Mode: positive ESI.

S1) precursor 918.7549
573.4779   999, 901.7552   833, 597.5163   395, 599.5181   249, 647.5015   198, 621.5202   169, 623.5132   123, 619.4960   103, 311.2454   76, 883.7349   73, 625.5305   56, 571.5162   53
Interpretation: The ion is C59H100NO6+. Class: Glycerolipids. (p = 0.92). It comes off at 1588 s.
Peaks: 901.7552 C59H99NO5+•; 647.5015 C43H67O4+; 623.5132 C37H69NO6+•; 599.5181 C43H67O+; 573.4779 C36H63NO4+•

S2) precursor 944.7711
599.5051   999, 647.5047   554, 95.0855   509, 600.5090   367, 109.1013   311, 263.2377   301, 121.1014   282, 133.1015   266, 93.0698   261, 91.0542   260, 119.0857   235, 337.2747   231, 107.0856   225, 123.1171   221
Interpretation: Lipid: TG 58:10 (C61H98O6, [M+NH4]+). Only the total of carbons and double bonds is known. It comes off at 1590 s.
Peaks: 647.5047 C43H67O4+; 599.5051 C39H67O4+; 337.2747 C21H37O3+; 263.2377 C18H31O+; 133.1015 C10H13+; 123.1171 C9H15+; 121.1014 C9H13+; 119.0857 C9H11+; 109.1013 C8H13+; 107.0856 C8H11+; 95.0855 C7H11+; 93.0698 C7H9+; 91.0542 C7H7+

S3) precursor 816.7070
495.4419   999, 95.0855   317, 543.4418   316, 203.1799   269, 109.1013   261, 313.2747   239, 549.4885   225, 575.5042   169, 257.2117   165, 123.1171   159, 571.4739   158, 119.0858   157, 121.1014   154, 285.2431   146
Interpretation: Lipid: TG 48:4 (C51H90O6, [M+NH4]+). It comes off at 1592 s.
Peaks: 575.5042 C37H67O4+; 571.4739 C37H63O4+; 549.4885 C35H65O4+; 543.4418 C35H59O4+; 495.4419 C31H59O4+; 313.2747 C19H37O3+; 285.2431 C17H33O3+; 257.2117 C15H29O3+; 203.1799 C15H23+; 123.1171 C9H15+; 121.1014 C9H13+; 119.0858 C9H11+; 109.1013 C8H13+; 95.0855 C7H11+

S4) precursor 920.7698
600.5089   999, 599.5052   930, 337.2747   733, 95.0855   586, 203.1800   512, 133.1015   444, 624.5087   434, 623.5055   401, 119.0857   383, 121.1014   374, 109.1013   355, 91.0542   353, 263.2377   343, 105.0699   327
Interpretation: Level 3: TG 56:8 | C59H98O6 | [M+NH4]+. It comes off at 1603 s.
Peaks: 623.5055 C41H67O4+; 599.5052 C39H67O4+; 337.2747 C21H37O3+; 263.2377 C18H31O+; 203.1800 C15H23+; 133.1015 C10H13+; 121.1014 C9H13+; 119.0857 C9H11+; 109.1013 C8H13+; 105.0699 C8H9+; 95.0855 C7H11+; 91.0542 C7H7+

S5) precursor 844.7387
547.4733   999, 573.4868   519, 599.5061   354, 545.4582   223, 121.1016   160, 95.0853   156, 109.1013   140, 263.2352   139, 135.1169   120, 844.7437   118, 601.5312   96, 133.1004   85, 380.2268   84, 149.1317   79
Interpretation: triacylglycerol; TG 50:4; C53H94O6; [M+NH4]+. It comes off at 1603 s.
Peaks: 844.7437 C53H98NO6+ precursor; 599.5061 C39H67O4+; 573.4868 C37H65O4+; 547.4733 C35H63O4+; 545.4582 C35H61O4+; 149.1317 C11H17+; 135.1169 C10H15+; 133.1004 C10H13+; 121.1016 C9H13+; 109.1013 C8H13+; 95.0853 C7H11+

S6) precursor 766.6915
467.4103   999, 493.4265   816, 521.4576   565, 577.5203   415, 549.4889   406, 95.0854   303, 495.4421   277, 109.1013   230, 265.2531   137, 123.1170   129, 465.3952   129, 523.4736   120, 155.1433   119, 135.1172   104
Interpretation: triacylglycerol; TG 44:1; C47H88O6; [M+NH4]+. It comes off at 1604 s.
Peaks: 577.5203 C37H69O4+; 549.4889 C35H65O4+; 523.4736 C33H63O4+; 521.4576 C33H61O4+; 495.4421 C31H59O4+; 493.4265 C31H57O4+; 467.4103 C29H55O4+; 465.3952 C29H53O4+; 265.2531 C18H33O+; 155.1433 C10H19O+; 135.1172 C10H15+; 123.1170 C9H15+; 109.1013 C8H13+; 95.0854 C7H11+

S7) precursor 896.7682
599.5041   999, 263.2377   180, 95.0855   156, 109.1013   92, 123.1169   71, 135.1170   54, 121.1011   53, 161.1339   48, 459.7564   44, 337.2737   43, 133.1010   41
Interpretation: Level 3: TG 54:6 | C57H98O6 | [M+NH4]+. It comes off at 1609 s.
Peaks: 599.5041 C39H67O4+; 337.2737 C21H37O3+; 263.2377 C18H31O+; 135.1170 C10H15+; 133.1010 C10H13+; 123.1169 C9H15+; 121.1011 C9H13+; 109.1013 C8H13+; 95.0855 C7H11+

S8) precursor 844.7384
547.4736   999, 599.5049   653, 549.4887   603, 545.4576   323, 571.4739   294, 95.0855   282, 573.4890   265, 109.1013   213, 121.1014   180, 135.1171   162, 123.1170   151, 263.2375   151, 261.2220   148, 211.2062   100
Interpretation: Lipid: TG 50:4 (C53H94O6, [M+NH4]+). Only the total of carbons and double bonds is known. It comes off at 1612 s.
Peaks: 599.5049 C39H67O4+; 573.4890 C37H65O4+; 571.4739 C37H63O4+; 549.4887 C35H65O4+; 547.4736 C35H63O4+; 545.4576 C35H61O4+; 263.2375 C18H31O+; 261.2220 C18H29O+; 211.2062 C14H27O+; 135.1171 C10H15+; 123.1170 C9H15+; 121.1014 C9H13+; 109.1013 C8H13+; 95.0855 C7H11+

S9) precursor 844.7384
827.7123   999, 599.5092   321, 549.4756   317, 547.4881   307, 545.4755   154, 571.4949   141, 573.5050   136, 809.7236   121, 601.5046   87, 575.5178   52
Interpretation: The ion is C53H98NO6+. Class: Glycerolipids. (p = 0.92). It comes off at 1612 s.
Peaks: 827.7123 C53H95O6+; 809.7236 C53H95NO4+•; 571.4949 C34H67O6+; 549.4756 C34H63NO4+•

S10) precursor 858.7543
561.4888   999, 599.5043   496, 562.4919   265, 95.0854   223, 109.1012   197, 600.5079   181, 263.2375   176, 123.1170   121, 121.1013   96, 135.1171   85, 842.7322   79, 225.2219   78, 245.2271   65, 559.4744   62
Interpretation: triacylglycerol; TG 51:4; C54H96O6; [M+NH4]+. It comes off at 1623 s.
Peaks: 599.5043 C39H67O4+; 561.4888 C36H65O4+; 559.4744 C36H63O4+; 263.2375 C18H31O+; 245.2271 C18H29+; 225.2219 C15H29O+; 135.1171 C10H15+; 123.1170 C9H15+; 121.1013 C9H13+; 109.1012 C8H13+; 95.0854 C7H11+

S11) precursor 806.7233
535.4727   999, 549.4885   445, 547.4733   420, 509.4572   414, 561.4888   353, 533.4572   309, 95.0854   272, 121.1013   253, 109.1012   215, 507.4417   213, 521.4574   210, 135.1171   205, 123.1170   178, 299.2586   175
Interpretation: Level 3: TG 47:2 | C50H92O6 | [M+NH4]+. Only the total of carbons and double bonds is known. It comes off at 1624 s.
Peaks: 561.4888 C36H65O4+; 549.4885 C35H65O4+; 547.4733 C35H63O4+; 535.4727 C34H63O4+; 533.4572 C34H61O4+; 521.4574 C33H61O4+; 509.4572 C32H61O4+; 507.4417 C32H59O4+; 299.2586 C18H35O3+; 135.1171 C10H15+; 123.1170 C9H15+; 121.1013 C9H13+; 109.1012 C8H13+; 95.0854 C7H11+

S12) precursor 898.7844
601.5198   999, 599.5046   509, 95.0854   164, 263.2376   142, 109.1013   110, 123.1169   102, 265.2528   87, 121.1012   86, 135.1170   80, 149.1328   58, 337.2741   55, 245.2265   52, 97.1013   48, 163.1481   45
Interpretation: Lipid: TG 54:5 (C57H100O6, [M+NH4]+). It comes off at 1638 s.
Peaks: 601.5198 C39H69O4+; 599.5046 C39H67O4+; 337.2741 C21H37O3+; 265.2528 C18H33O+; 263.2376 C18H31O+; 245.2265 C18H29+; 163.1481 C12H19+; 149.1328 C11H17+; 135.1170 C10H15+; 123.1169 C9H15+; 121.1012 C9H13+; 109.1013 C8H13+; 97.1013 C7H13+; 95.0854 C7H11+

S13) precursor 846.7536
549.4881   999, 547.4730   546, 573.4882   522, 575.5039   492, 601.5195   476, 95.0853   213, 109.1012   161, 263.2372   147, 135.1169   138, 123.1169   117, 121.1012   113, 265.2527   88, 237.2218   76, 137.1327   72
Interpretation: triacylglycerol; TG 50:3; C53H96O6; [M+NH4]+. It comes off at 1638 s.
Peaks: 601.5195 C39H69O4+; 575.5039 C37H67O4+; 573.4882 C37H65O4+; 549.4881 C35H65O4+; 547.4730 C35H63O4+; 265.2527 C18H33O+; 263.2372 C18H31O+; 237.2218 C16H29O+; 137.1327 C10H17+; 135.1169 C10H15+; 123.1169 C9H15+; 121.1012 C9H13+; 109.1012 C8H13+; 95.0853 C7H11+

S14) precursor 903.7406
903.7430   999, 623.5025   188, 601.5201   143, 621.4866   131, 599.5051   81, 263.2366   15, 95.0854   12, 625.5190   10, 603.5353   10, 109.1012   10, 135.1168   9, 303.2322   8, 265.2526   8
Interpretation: Ion C57H100NaO6+, likely [M+Na]+ of C57H100O6; structure open. (p = 0.95). It comes off at 1641 s.
Peaks: 903.7430 C57H100NaO6+ precursor; 601.5201 C39H69O4+; 599.5051 C39H67O4+; 303.2322 C20H31O2+; 265.2526 C18H33O+; 263.2366 C18H31O+; 135.1168 C10H15+; 109.1012 C8H13+; 95.0854 C7H11+

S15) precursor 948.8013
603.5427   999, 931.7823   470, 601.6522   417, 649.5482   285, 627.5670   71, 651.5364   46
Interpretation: The ion is C61H106NO6+. Class: Glycerolipids. (p = 1.00). It comes off at 1643 s.
Peaks: 651.5364 C43H71O4+

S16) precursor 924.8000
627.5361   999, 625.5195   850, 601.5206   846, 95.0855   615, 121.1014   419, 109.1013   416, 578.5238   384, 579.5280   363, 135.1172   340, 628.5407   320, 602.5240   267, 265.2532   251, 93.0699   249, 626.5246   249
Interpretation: Level 3: TG 56:6 | C59H102O6 | [M+NH4]+. It comes off at 1645 s.
Peaks: 627.5361 C41H71O4+; 625.5195 C41H69O4+; 601.5206 C39H69O4+; 265.2532 C18H33O+; 135.1172 C10H15+; 121.1014 C9H13+; 109.1013 C8H13+; 95.0855 C7H11+; 93.0699 C7H9+

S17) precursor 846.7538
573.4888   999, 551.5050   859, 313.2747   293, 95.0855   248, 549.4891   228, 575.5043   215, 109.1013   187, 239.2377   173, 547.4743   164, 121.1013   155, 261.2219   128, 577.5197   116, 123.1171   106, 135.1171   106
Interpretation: Lipid: TG 50:3 (C53H96O6, [M+NH4]+). It comes off at 1649 s.
Peaks: 577.5197 C37H69O4+; 575.5043 C37H67O4+; 573.4888 C37H65O4+; 551.5050 C35H67O4+; 549.4891 C35H65O4+; 547.4743 C35H63O4+; 313.2747 C19H37O3+; 261.2219 C18H29O+; 239.2377 C16H31O+; 135.1171 C10H15+; 123.1171 C9H15+; 121.1013 C9H13+; 109.1013 C8H13+; 95.0855 C7H11+

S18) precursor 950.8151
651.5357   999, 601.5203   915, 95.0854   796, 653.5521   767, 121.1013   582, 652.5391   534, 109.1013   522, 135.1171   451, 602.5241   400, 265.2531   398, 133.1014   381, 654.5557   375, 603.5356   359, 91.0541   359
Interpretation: Lipid: TG 58:7 (C61H104O6, [M+NH4]+). It comes off at 1653 s.
Peaks: 653.5521 C43H73O4+; 651.5357 C43H71O4+; 603.5356 C39H71O4+; 601.5203 C39H69O4+; 265.2531 C18H33O+; 135.1171 C10H15+; 133.1014 C10H13+; 121.1013 C9H13+; 109.1013 C8H13+; 95.0854 C7H11+; 91.0541 C7H7+

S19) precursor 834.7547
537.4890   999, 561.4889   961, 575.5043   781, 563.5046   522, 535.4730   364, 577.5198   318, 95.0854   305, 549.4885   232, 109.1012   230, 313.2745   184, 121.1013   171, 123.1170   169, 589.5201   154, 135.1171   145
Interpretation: triacylglycerol; TG 49:2; C52H96O6; [M+NH4]+. It comes off at 1654 s.
Peaks: 589.5201 C38H69O4+; 577.5198 C37H69O4+; 575.5043 C37H67O4+; 563.5046 C36H67O4+; 561.4889 C36H65O4+; 549.4885 C35H65O4+; 537.4890 C34H65O4+; 535.4730 C34H63O4+; 313.2745 C19H37O3+; 135.1171 C10H15+; 123.1170 C9H15+; 121.1013 C9H13+; 109.1012 C8H13+; 95.0854 C7H11+

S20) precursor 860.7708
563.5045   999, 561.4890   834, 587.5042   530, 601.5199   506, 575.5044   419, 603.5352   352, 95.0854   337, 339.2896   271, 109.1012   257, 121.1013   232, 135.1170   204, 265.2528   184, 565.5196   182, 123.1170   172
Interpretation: [M+NH4]+ of TG 51:3, C54H98O6 (rule-based lipid annotation). It comes off at 1658 s.
Peaks: 603.5352 C39H71O4+; 601.5199 C39H69O4+; 587.5042 C38H67O4+; 575.5044 C37H67O4+; 565.5196 C36H69O4+; 563.5045 C36H67O4+; 561.4890 C36H65O4+; 339.2896 C21H39O3+; 265.2528 C18H33O+; 135.1170 C10H15+; 123.1170 C9H15+; 121.1013 C9H13+; 109.1012 C8H13+; 95.0854 C7H11+

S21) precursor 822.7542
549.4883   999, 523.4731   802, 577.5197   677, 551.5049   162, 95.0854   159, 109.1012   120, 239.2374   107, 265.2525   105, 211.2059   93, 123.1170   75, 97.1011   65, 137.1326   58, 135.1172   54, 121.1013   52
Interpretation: triacylglycerol; TG 48:1; C51H96O6; [M+NH4]+. Only the total of carbons and double bonds is known. It comes off at 1659 s.
Peaks: 577.5197 C37H69O4+; 551.5049 C35H67O4+; 549.4883 C35H65O4+; 523.4731 C33H63O4+; 265.2525 C18H33O+; 239.2374 C16H31O+; 211.2059 C14H27O+; 137.1326 C10H17+; 135.1172 C10H15+; 123.1170 C9H15+; 121.1013 C9H13+; 109.1012 C8H13+; 97.1011 C7H13+; 95.0854 C7H11+

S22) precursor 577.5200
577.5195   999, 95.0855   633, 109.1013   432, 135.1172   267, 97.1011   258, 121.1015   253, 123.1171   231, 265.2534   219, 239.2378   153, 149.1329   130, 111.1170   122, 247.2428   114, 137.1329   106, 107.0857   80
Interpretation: The ion is C37H69O4+. (p = 1.00). It comes off at 1664 s.
Peaks: 577.5195 C37H69O4+ precursor; 265.2534 C18H33O+; 247.2428 C18H31+; 239.2378 C16H31O+; 149.1329 C11H17+; 137.1329 C10H17+; 135.1172 C10H15+; 123.1171 C9H15+; 121.1015 C9H13+; 111.1170 C8H15+; 109.1013 C8H13+; 107.0857 C8H11+; 97.1011 C7H13+; 95.0855 C7H11+

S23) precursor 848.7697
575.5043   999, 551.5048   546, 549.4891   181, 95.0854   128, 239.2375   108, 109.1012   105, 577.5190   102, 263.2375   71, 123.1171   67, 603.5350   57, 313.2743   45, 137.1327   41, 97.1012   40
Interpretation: Level 3: TG 50:2 | C53H98O6 | [M+NH4]+. Sum composition; the individual chains are not resolved. It comes off at 1668 s.
Peaks: 603.5350 C39H71O4+; 577.5190 C37H69O4+; 575.5043 C37H67O4+; 551.5048 C35H67O4+; 549.4891 C35H65O4+; 313.2743 C19H37O3+; 263.2375 C18H31O+; 239.2375 C16H31O+; 137.1327 C10H17+; 123.1171 C9H15+; 109.1012 C8H13+; 97.1012 C7H13+; 95.0854 C7H11+

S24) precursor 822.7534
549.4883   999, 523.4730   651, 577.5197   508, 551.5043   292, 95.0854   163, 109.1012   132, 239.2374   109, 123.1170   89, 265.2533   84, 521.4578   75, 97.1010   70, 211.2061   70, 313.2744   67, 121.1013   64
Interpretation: Lipid: TG 48:1 (C51H96O6, [M+NH4]+). It comes off at 1669 s.
Peaks: 577.5197 C37H69O4+; 551.5043 C35H67O4+; 549.4883 C35H65O4+; 523.4730 C33H63O4+; 521.4578 C33H61O4+; 313.2744 C19H37O3+; 265.2533 C18H33O+; 239.2374 C16H31O+; 211.2061 C14H27O+; 123.1170 C9H15+; 121.1013 C9H13+; 109.1012 C8H13+; 97.1010 C7H13+; 95.0854 C7H11+

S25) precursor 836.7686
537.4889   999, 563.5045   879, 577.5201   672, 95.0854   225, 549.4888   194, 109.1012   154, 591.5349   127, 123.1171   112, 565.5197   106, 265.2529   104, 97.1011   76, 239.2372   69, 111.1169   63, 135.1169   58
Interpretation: Lipid: TG 49:1 (C52H98O6, [M+NH4]+). It comes off at 1672 s.
Peaks: 591.5349 C38H71O4+; 577.5201 C37H69O4+; 565.5197 C36H69O4+; 563.5045 C36H67O4+; 549.4888 C35H65O4+; 537.4889 C34H65O4+; 265.2529 C18H33O+; 239.2372 C16H31O+; 135.1169 C10H15+; 123.1171 C9H15+; 111.1169 C8H15+; 109.1012 C8H13+; 97.1011 C7H13+; 95.0854 C7H11+

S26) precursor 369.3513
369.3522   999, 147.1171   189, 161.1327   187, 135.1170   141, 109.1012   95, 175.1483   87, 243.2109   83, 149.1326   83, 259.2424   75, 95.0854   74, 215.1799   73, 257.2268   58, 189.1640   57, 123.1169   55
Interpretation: The ion is C27H45+. (p = 1.00). It comes off at 1676 s.
Peaks: 369.3522 C27H45+ precursor; 259.2424 C19H31+; 257.2268 C19H29+; 243.2109 C18H27+; 215.1799 C16H23+; 189.1640 C14H21+; 175.1483 C13H19+; 161.1327 C12H17+; 149.1326 C11H17+; 147.1171 C11H15+; 135.1170 C10H15+; 123.1169 C9H15+; 109.1012 C8H13+; 95.0854 C7H11+

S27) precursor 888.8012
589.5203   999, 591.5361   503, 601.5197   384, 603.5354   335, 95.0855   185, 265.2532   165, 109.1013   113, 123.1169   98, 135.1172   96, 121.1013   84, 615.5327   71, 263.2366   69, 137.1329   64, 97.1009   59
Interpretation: Level 3: TG 53:3 | C56H102O6 | [M+NH4]+. It comes off at 1677 s.
Peaks: 615.5327 C40H71O4+; 603.5354 C39H71O4+; 601.5197 C39H69O4+; 591.5361 C38H71O4+; 589.5203 C38H69O4+; 265.2532 C18H33O+; 263.2366 C18H31O+; 137.1329 C10H17+; 135.1172 C10H15+; 123.1169 C9H15+; 121.1013 C9H13+; 109.1013 C8H13+; 97.1009 C7H13+; 95.0855 C7H11+

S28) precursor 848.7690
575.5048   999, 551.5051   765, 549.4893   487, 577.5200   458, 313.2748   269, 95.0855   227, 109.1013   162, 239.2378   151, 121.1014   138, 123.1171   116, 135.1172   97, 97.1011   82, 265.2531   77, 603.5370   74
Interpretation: triacylglycerol; TG 50:2; C53H98O6; [M+NH4]+. It comes off at 1678 s.
Peaks: 603.5370 C39H71O4+; 577.5200 C37H69O4+; 575.5048 C37H67O4+; 551.5051 C35H67O4+; 549.4893 C35H65O4+; 313.2748 C19H37O3+; 265.2531 C18H33O+; 239.2378 C16H31O+; 135.1172 C10H15+; 123.1171 C9H15+; 121.1014 C9H13+; 109.1013 C8H13+; 97.1011 C7H13+; 95.0855 C7H11+

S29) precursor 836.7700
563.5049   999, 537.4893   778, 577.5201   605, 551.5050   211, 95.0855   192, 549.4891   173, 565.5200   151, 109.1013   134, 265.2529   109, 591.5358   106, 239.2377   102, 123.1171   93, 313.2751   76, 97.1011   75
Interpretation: [M+NH4]+ of TG 49:1, C52H98O6 (rule-based lipid annotation). It comes off at 1681 s.
Peaks: 591.5358 C38H71O4+; 577.5201 C37H69O4+; 565.5200 C36H69O4+; 563.5049 C36H67O4+; 551.5050 C35H67O4+; 549.4891 C35H65O4+; 537.4893 C34H65O4+; 313.2751 C19H37O3+; 265.2529 C18H33O+; 239.2377 C16H31O+; 123.1171 C9H15+; 109.1013 C8H13+; 97.1011 C7H13+; 95.0855 C7H11+

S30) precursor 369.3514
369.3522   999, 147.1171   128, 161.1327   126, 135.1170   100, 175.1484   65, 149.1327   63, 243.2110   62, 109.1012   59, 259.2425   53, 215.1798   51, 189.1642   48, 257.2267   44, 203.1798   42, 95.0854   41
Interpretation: The ion is C27H45+. (p = 1.00). It comes off at 1683 s.
Peaks: 369.3522 C27H45+ precursor; 259.2425 C19H31+; 257.2267 C19H29+; 243.2110 C18H27+; 215.1798 C16H23+; 203.1798 C15H23+; 189.1642 C14H21+; 175.1484 C13H19+; 161.1327 C12H17+; 149.1327 C11H17+; 147.1171 C11H15+; 135.1170 C10H15+; 109.1012 C8H13+; 95.0854 C7H11+

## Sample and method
Instrument: LTQ Velos ETD
Run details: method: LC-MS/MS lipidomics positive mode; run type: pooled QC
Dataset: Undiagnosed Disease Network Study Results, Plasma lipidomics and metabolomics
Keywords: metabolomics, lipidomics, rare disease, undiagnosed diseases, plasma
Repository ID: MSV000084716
